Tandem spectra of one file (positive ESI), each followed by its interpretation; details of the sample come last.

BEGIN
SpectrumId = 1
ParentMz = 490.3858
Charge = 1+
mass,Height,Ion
473.362,1.000,C30H49O4+ (loss of NH3)
437.341,0.652,C30H45O2+ (loss of 2 H2O + NH3)
455.351,0.645,C30H47O3+ (loss of H2O + NH3)
474.365,0.212,
438.344,0.159,
456.354,0.154,
247.169,0.110,C16H23O2+
305.245,0.091,C20H33O2+
419.331,0.082,C30H43O+ (loss of H9NO3)
181.122,0.076,C11H17O2+
265.178,0.068,C16H25O3+
189.163,0.064,C14H21+
395.292,0.060,C27H39O2+ (loss of C3H13NO2)
439.354,0.056,
END
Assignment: C30H52NO4+; most likely C30H48O4 as [M+NH4]+. No structure assigned. Estimated probability 0.96. Eluted at 394 s.

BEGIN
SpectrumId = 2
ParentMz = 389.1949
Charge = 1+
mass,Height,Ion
311.165,1.000,C20H23O3+ (loss of C2H6O3)
329.175,0.842,C20H25O4+ (loss of C2H4O2)
293.154,0.757,C20H21O2+ (loss of C2H8O4)
267.138,0.255,C18H19O2+
185.096,0.235,C13H13O+
265.159,0.224,C19H21O+
335.164,0.198,C22H23O3+ (loss of 3 H2O)
389.193,0.183,precursor
330.177,0.149,
241.120,0.146,C16H17O2+
283.170,0.142,C19H23O2+
312.167,0.128,
269.117,0.108,C17H17O3+
223.111,0.101,C16H15O+
END
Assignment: C22H29O6+; most likely C22H28O6 as [M+H]+. No structure assigned. Likely class: Prenol lipids. Estimated probability 0.91. Eluted at 378 s.

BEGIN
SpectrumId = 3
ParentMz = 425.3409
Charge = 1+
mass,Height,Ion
425.342,1.000,precursor
407.332,0.429,C29H43O+ (loss of H2O)
109.100,0.400,C8H13+
287.201,0.189,C19H27O2+
408.337,0.135,
137.131,0.109,C10H17+
163.148,0.075,C12H19+
201.165,0.072,C15H21+
133.102,0.058,
315.236,0.058,
219.168,0.058,
233.194,0.058,
317.252,0.056,
95.086,0.052,C7H11+
END
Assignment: The ion is C29H45O2+. Estimated probability 0.95. Eluted at 366 s.
Structure candidates for C29H44O2 [M+H]+, most likely first: 15% C=C(C)C(C=CC(C)C1CCC2C3CC(=O)C4CC(=O)CCC4(C)C3CCC12C)CC; 85% something else

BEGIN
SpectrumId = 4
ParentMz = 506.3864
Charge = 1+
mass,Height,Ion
395.294,1.000,C27H39O2+
413.305,0.446,C27H41O3+ (loss of C3H11NO2)
181.122,0.438,C11H17O2+
303.231,0.405,C20H31O2+
123.080,0.322,C8H11O+
207.138,0.231,C13H19O2+
455.352,0.164,
396.299,0.155,
285.220,0.140,C20H29O+
189.127,0.137,C13H17O+
377.282,0.137,C27H37O+
205.158,0.127,C14H21O+
175.111,0.103,C12H15O+
151.110,0.101,C10H15O+
END
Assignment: C30H52NO5+; most likely C30H48O5 as [M+NH4]+. No structure assigned. Estimated probability 0.99. Eluted at 394 s.

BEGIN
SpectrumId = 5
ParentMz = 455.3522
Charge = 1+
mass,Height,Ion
455.354,1.000,precursor
165.127,0.183,C11H17O+
249.184,0.176,C16H25O2+
437.343,0.172,C30H45O2+ (loss of H2O)
345.242,0.071,C22H33O3+
193.121,0.069,C12H17O2+
419.330,0.067,C30H43O+ (loss of 2 H2O)
303.232,0.066,C20H31O2+
139.075,0.053,C8H11O2+
147.117,0.044,C11H15+
438.344,0.044,
327.229,0.040,C22H31O2+
107.085,0.040,C8H11+
285.222,0.037,C20H29O+
END
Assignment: The ion is C30H47O3+. Estimated probability 1.00. Eluted at 377 s.

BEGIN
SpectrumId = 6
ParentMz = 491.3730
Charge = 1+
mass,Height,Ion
473.364,1.000,C30H49O4+ (loss of H2O)
455.353,0.647,C30H47O3+ (loss of 2 H2O)
491.372,0.299,precursor
439.358,0.286,
456.356,0.234,
474.365,0.213,
121.101,0.172,
337.237,0.141,C20H33O4+
175.148,0.118,C13H19+
421.348,0.108,
161.133,0.095,
123.116,0.093,C9H15+
189.164,0.087,C14H21+
411.364,0.083,C29H47O+ (loss of CH4O4)
END
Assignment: Best ion formula, uncertain: C30H51O5+. Estimated probability 0.76. Eluted at 373 s.

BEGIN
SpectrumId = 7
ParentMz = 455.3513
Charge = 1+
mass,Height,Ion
455.351,1.000,precursor
437.341,0.346,C30H45O2+ (loss of H2O)
165.128,0.184,C11H17O+
249.184,0.179,C16H25O2+
419.330,0.082,C30H43O+ (loss of 2 H2O)
438.342,0.081,
193.122,0.070,C12H17O2+
303.232,0.069,C20H31O2+
345.242,0.058,C22H33O3+
109.099,0.054,
147.116,0.051,C11H15+
285.221,0.047,C20H29O+
231.171,0.039,C16H23O+
139.076,0.034,C8H11O2+
END
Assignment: The ion is C30H47O3+. Estimated probability 1.00. Eluted at 388 s.

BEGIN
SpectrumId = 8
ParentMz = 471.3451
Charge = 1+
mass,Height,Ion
471.350,1.000,precursor
453.339,0.593,C30H45O3+ (loss of H2O)
454.335,0.219,
435.327,0.178,C30H43O2+ (loss of 2 H2O)
109.102,0.174,C8H13+
437.342,0.143,
455.308,0.134,
413.311,0.132,
189.163,0.112,C14H21+
455.338,0.099,
173.132,0.090,C13H17+
271.246,0.088,
187.149,0.082,C14H19+
437.299,0.080,
END
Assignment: The ion is C30H47O4+. Estimated probability 0.94. Eluted at 369 s.

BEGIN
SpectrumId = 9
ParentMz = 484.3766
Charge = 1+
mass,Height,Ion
484.374,1.000,precursor
201.163,0.691,C15H21+
187.147,0.283,C14H19+
407.327,0.238,C29H43O+ (loss of C2H7NO2)
448.352,0.173,C31H46NO+ (loss of 2 H2O)
467.320,0.126,
389.317,0.123,C29H41+ (loss of C2H9NO3)
449.339,0.100,C31H45O2+ (loss of H2O + NH3)
466.356,0.094,
202.164,0.094,
449.350,0.085,
233.188,0.068,C16H25O+
408.335,0.065,
207.170,0.058,
END
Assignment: The ion is C31H50NO3+. Estimated probability 0.94. Eluted at 358 s.

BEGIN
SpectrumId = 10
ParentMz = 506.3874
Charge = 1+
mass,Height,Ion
395.296,1.000,C27H39O2+
413.306,0.523,C27H41O3+ (loss of C3H11NO2)
303.232,0.471,C20H31O2+
181.122,0.420,C11H17O2+
123.080,0.320,C8H11O+
455.351,0.254,
207.137,0.241,C13H19O2+
189.126,0.158,C13H17O+
396.298,0.151,
285.221,0.149,C20H29O+
205.158,0.139,C14H21O+
377.284,0.122,C27H37O+
175.111,0.121,C12H15O+
163.111,0.108,C11H15O+
END
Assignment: C30H52NO5+; most likely C30H48O5 as [M+NH4]+. No structure assigned. Estimated probability 0.99. Eluted at 391 s.

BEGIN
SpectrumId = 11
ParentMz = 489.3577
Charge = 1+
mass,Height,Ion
489.356,1.000,precursor
395.294,0.684,C27H39O2+ (loss of C3H10O3)
123.080,0.531,C8H11O+
455.349,0.480,
439.357,0.471,
305.246,0.453,C20H33O2+
303.231,0.395,C20H31O2+
181.122,0.392,C11H17O2+
437.339,0.391,
189.163,0.327,C14H21+
207.137,0.284,C13H19O2+
189.126,0.245,C13H17O+
175.110,0.224,C12H15O+
413.302,0.215,C27H41O3+ (loss of C3H8O2)
END
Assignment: The ion is C30H49O5+. Estimated probability 0.94. Eluted at 386 s.

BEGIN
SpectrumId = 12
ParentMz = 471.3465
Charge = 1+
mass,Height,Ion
471.347,1.000,precursor
453.335,0.575,C30H45O3+ (loss of H2O)
181.122,0.545,C11H17O2+
395.293,0.305,C27H39O2+ (loss of C3H8O2)
413.304,0.297,C27H41O3+ (loss of C3H6O)
435.325,0.201,C30H43O2+ (loss of 2 H2O)
123.080,0.161,C8H11O+
331.262,0.140,C22H35O2+
303.232,0.134,C20H31O2+
113.059,0.125,C6H9O2+
454.338,0.124,
377.283,0.088,C27H37O+ (loss of C3H10O3)
205.159,0.087,C14H21O+
141.090,0.076,C8H13O2+
END
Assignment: The ion is C30H47O4+. Estimated probability 1.00. Eluted at 389 s.

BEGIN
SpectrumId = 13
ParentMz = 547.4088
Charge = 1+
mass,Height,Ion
547.414,1.000,precursor
177.053,0.771,C10H9O3+
437.339,0.338,
513.349,0.335,
489.359,0.250,C30H49O5+ (loss of C2H6N2)
178.058,0.221,
109.107,0.216,
189.172,0.214,
147.112,0.209,C6H15N2O2+
249.186,0.206,C16H25O2+
495.342,0.188,
165.088,0.179,C5H13N2O4+
305.251,0.177,
217.122,0.172,C14H17O2+
END
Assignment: The ion is C32H55N2O5+. Another ion of the same compound would help confirm this. Estimated probability 0.98. Eluted at 393 s.

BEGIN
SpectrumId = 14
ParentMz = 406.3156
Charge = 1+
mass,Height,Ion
263.238,1.000,C18H31O+
337.274,0.433,
245.227,0.416,C18H29+
229.144,0.367,
355.285,0.322,
257.175,0.306,
109.101,0.174,C8H13+
264.239,0.143,
95.084,0.089,C7H11+
246.229,0.078,
179.179,0.077,C13H23+
155.106,0.067,C9H15O2+
81.070,0.066,C6H9+
155.143,0.063,C10H19O+
END
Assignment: C21H44NO6+; most likely C21H40O6 as [M+NH4]+. No structure assigned. Estimated probability 0.97. Eluted at 368 s.

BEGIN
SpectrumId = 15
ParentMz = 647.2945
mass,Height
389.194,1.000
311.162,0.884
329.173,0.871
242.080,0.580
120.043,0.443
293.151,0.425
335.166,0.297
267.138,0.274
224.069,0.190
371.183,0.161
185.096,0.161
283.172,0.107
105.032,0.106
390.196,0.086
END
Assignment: No annotation. Eluted at 381 s.

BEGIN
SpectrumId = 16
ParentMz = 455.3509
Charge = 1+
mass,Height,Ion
455.353,1.000,precursor
165.127,0.219,C11H17O+
437.342,0.193,C30H45O2+ (loss of H2O)
249.184,0.131,C16H25O2+
419.331,0.068,C30H43O+ (loss of 2 H2O)
303.233,0.057,C20H31O2+
345.242,0.055,C22H33O3+
438.345,0.051,
193.121,0.047,C12H17O2+
109.101,0.043,C8H13+
147.116,0.042,C11H15+
285.221,0.041,C20H29O+
139.075,0.038,C8H11O2+
107.085,0.036,C8H11+
END
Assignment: The ion is C30H47O3+. Estimated probability 1.00. Eluted at 363 s.

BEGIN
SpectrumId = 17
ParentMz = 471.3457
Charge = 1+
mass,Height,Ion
471.346,1.000,precursor
453.334,0.515,C30H45O3+ (loss of H2O)
181.122,0.447,C11H17O2+
395.293,0.221,C27H39O2+ (loss of C3H8O2)
413.304,0.214,C27H41O3+ (loss of C3H6O)
435.326,0.203,C30H43O2+ (loss of 2 H2O)
123.080,0.133,C8H11O+
303.231,0.123,C20H31O2+
454.339,0.120,
113.060,0.112,C6H9O2+
331.259,0.090,C22H35O2+
109.100,0.080,C8H13+
141.090,0.075,C8H13O2+
159.117,0.075,C12H15+
END
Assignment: The ion is C30H47O4+. Estimated probability 1.00. Eluted at 385 s.

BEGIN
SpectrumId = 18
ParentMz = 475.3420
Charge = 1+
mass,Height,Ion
457.332,1.000,C29H45O4+ (loss of H2O)
475.342,0.390,precursor
423.326,0.367,
137.096,0.364,C9H13O+
441.335,0.362,
459.348,0.327,
93.070,0.300,C7H9+
458.336,0.237,
155.106,0.162,C9H15O2+
405.313,0.117,
285.182,0.114,C19H25O2+
439.325,0.112,
397.274,0.108,C26H37O3+ (loss of C3H10O2)
287.203,0.097,C19H27O2+
END
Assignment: Formula only (level 4): ion C29H47O5+; adduct uncertain. Eluted at 362 s.

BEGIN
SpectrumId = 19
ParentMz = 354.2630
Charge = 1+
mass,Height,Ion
354.265,1.000,precursor
312.253,0.755,C18H34NO3+ (loss of C2H2O)
200.128,0.434,C10H18NO3+
242.137,0.427,C12H20NO4+
182.116,0.421,C10H16NO2+
224.131,0.278,
183.101,0.186,C10H15O3+
313.257,0.093,
263.237,0.091,C18H31O+ (loss of C2H5NO3)
196.134,0.089,C11H18NO2+
95.086,0.084,C7H11+
161.130,0.081,
165.093,0.079,C10H13O2+
121.102,0.076,
END
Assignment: The ion is C20H36NO4+. Estimated probability 1.00. Eluted at 372 s.

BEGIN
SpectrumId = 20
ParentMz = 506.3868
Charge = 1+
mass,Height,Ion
395.294,1.000,C27H39O2+
181.122,0.549,C11H17O2+
303.231,0.523,C20H31O2+
413.305,0.489,C27H41O3+ (loss of C3H11NO2)
123.080,0.467,C8H11O+
207.138,0.313,C13H19O2+
455.351,0.230,
189.126,0.209,C13H17O+
285.220,0.194,C20H29O+
205.158,0.177,C14H21O+
175.111,0.164,C12H15O+
396.297,0.157,
151.111,0.148,C10H15O+
163.110,0.141,C11H15O+
END
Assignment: C30H52NO5+; most likely C30H48O5 as [M+NH4]+. No structure assigned. Estimated probability 0.99. Eluted at 392 s.

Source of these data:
Source: Euphorbia milii
Acquired on: Maxis II q-TOF
Preparation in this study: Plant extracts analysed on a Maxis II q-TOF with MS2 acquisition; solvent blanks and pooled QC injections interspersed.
Dataset: Various plant parts
Tags: Euphorbia, LC-MS
Repository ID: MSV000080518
